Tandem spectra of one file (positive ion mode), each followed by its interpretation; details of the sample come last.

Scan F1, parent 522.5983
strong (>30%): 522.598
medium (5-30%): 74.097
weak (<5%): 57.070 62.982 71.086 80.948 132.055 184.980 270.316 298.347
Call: Ion formula C36H76N+; adduct and structure open. Class: Organonitrogen compounds. Estimated probability 1.00. RT 768 s.
Peak assignments: 57.070: C4H9+; 71.086: C5H11+; 74.097: C4H12N+; 270.316: C18H40N+; 298.347: C20H44N+; 522.598: C36H76N+ (precursor)

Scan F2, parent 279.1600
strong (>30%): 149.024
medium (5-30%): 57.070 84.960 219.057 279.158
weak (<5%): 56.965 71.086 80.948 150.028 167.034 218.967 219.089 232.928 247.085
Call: Likely formula C16H22O4 ([M+H]+, ion C16H23O4+). Estimated probability 0.94. RT 874 s.
Structure candidates for C16H22O4 [M+H]+, most likely first: Diisobutyl phthalate, CC(C)COC(=O)c1ccccc1C(=O)OCC(C)C 0.10; Dibutyl phthalate, CCCCOC(=O)c1ccccc1C(=O)OCCCC 0.09; 2-Methyl butyl propyl phthalate, CCCOC(=O)c1ccccc1C(=O)OCC(C)CC 0.05; other 0.76
Peak assignments: 57.070: C4H9+; 71.086: C5H11+; 149.024: C8H5O3+; 279.158: C16H23O4+ (precursor)

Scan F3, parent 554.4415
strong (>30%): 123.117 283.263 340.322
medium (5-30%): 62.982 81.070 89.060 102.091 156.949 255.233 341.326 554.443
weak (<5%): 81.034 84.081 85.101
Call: Ion formula C32H60NO6+; adduct and structure open. Class: Fatty Acyls. Estimated probability 0.96. RT 721 s.
Peak assignments: 81.070: C6H9+; 84.081: C5H10N+; 102.091: C5H12NO+; 123.117: C9H15+; 255.233: C16H31O2+; 283.263: C18H35O2+; 340.322: C21H42NO2+; 554.443: C32H60NO6+ (precursor)

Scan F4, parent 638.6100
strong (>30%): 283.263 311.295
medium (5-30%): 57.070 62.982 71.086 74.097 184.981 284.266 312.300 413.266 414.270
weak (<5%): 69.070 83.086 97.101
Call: Ion formula C40H80NO4+; adduct and structure open. Estimated probability 0.95. RT 779 s.
Peak assignments: 57.070: C4H9+; 71.086: C5H11+; 283.263: C18H35O2+; 311.295: C20H39O2+

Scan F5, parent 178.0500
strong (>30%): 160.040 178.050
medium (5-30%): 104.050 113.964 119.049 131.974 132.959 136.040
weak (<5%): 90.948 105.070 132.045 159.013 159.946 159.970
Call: Ion formula C9H8NO3+; adduct and structure open. Estimated probability 1.00. RT 956 s.
Peak assignments: 104.050: C7H6N+ (C2H2O3 lost); 119.049: C8H7O+ (CHNO2 lost); 132.045: C8H6NO+ (CH2O2 lost); 136.040: C7H6NO2+ (C2H2O lost); 160.040: C9H6NO2+ (H2O lost); 178.050: C9H8NO3+ (precursor)

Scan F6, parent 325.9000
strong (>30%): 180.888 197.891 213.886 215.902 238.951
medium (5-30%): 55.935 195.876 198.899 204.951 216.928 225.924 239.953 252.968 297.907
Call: Unknown. RT 896 s.

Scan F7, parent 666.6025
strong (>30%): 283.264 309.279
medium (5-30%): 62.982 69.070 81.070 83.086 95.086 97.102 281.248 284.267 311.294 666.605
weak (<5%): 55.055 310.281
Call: Likely formula C41H76O5 ([M+NH4]+, ion C41H80NO5+). Estimated probability 0.95. RT 765 s.
Peak assignments: 69.070: C5H9+; 81.070: C6H9+; 83.086: C6H11+; 95.086: C7H11+; 97.102: C7H13+; 281.248: C18H33O2+; 283.264: C18H35O2+; 309.279: C20H37O2+; 311.294: C20H39O2+; 666.605: C41H80NO5+ (precursor)

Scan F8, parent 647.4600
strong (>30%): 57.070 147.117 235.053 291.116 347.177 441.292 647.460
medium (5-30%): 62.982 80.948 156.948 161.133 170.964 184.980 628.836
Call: Likely formula C42H63O3P ([M+H]+, ion C42H64O3P+). Class: Benzene and substituted derivatives. Estimated probability 0.93. RT 789 s.
Structure candidates for C42H63O3P [M+H]+, most likely first: Irgafos 168, CC(C)(C)c1ccc(OP(Oc2ccc(C(C)(C)C)cc2C(C)(C)C)Oc2ccc(C(C)(C)C)cc2C(C)(C)C)c(C(C)(C)C)c1 0.30; tris(3,5-ditert-butylphenyl) phosphite, CC(C)(C)c1cc(OP(Oc2cc(C(C)(C)C)cc(C(C)(C)C)c2)Oc2cc(C(C)(C)C)cc(C(C)(C)C)c2)cc(C(C)(C)C)c1 0.07; other 0.63
Peak assignments: 57.070: C4H9+; 147.117: C11H15+; 161.133: C12H17+; 235.053: C12H12O3P+; 347.177: C20H28O3P+; 647.460: C42H64O3P+ (precursor)

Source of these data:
MS platform: Q Exactive
Study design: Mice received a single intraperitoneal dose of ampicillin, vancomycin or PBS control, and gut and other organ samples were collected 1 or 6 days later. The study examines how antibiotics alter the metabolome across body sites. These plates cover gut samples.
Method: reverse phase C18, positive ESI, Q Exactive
Run type: blank
Title: ABX 3D Mouse Plates 1-16
Accession: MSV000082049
